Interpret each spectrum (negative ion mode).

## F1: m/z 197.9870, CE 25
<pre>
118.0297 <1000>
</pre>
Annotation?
Likely formula C7H5NO4S ([M-H]-, ion C7H4NO4S-).
Peak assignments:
118.0297 C7H4NO- (SO3 lost)

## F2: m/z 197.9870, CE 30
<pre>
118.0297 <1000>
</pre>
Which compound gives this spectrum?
Likely formula C7H5NO4S ([M-H]-, ion C7H4NO4S-).
Peak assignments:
118.0297 C7H4NO- (SO3 lost)

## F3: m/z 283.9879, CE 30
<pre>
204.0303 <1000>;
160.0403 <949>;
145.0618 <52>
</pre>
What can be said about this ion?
Likely formula C10H7NO7S ([M-H]-, ion C10H6NO7S-).
Peak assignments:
204.0303 C10H6NO4- (SO3 lost)
160.0403 C9H6NO2-
Candidates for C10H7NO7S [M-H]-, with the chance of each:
xanthurenic acid 8-O-sulfate, O=C(O)c1cc(=O)c2cccc(OS(=O)(=O)O)c2[nH]1 0.16
O=C(O)c1cc(OS(=O)(=O)O)c2cccc(O)c2n1 (in silico) 0.04
not listed 0.80

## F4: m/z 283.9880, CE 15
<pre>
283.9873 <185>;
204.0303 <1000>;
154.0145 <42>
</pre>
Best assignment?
Likely formula C10H7NO7S ([M-H]-, ion C10H6NO7S-).
Peak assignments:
283.9873 C10H6NO7S- precursor
204.0303 C10H6NO4- (SO3 lost)
154.0145 C6H4NO4-
Candidates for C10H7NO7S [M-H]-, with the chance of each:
xanthurenic acid 8-O-sulfate, O=C(O)c1cc(=O)c2cccc(OS(=O)(=O)O)c2[nH]1 0.16
O=C(O)c1cc(OS(=O)(=O)O)c2cccc(O)c2n1 (in silico) 0.04
not listed 0.80

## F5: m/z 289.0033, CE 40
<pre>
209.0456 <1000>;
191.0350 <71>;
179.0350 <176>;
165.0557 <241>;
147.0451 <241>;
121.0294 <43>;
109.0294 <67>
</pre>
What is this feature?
The ion is C10H9O8S-.
Peak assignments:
209.0456 C10H9O5- (SO3 lost)
191.0350 C10H7O4- (H2O4S lost)
179.0350 C9H7O4-
165.0557 C9H9O3-
147.0451 C9H7O2-
121.0294 C7H5O2-
109.0294 C6H5O2-

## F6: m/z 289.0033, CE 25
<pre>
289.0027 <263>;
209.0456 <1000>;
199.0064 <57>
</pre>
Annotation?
The ion is C10H9O8S-.
Peak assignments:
289.0027 C10H9O8S- precursor
209.0456 C10H9O5- (SO3 lost)
199.0064 C8H7O4S- (C2H2O4 lost)

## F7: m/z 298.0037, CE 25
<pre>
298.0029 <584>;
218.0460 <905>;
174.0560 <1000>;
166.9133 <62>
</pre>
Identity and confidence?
The ion is C11H8NO7S-.
Peak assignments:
298.0029 C11H8NO7S- precursor
218.0460 C11H8NO4- (SO3 lost)
174.0560 C10H8NO2-

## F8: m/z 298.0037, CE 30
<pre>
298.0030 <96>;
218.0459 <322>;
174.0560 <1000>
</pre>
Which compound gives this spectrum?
The ion is C11H8NO7S-.
Peak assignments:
298.0030 C11H8NO7S- precursor
218.0459 C11H8NO4- (SO3 lost)
174.0560 C10H8NO2-

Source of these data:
Study organism: Homo sapiens
Project: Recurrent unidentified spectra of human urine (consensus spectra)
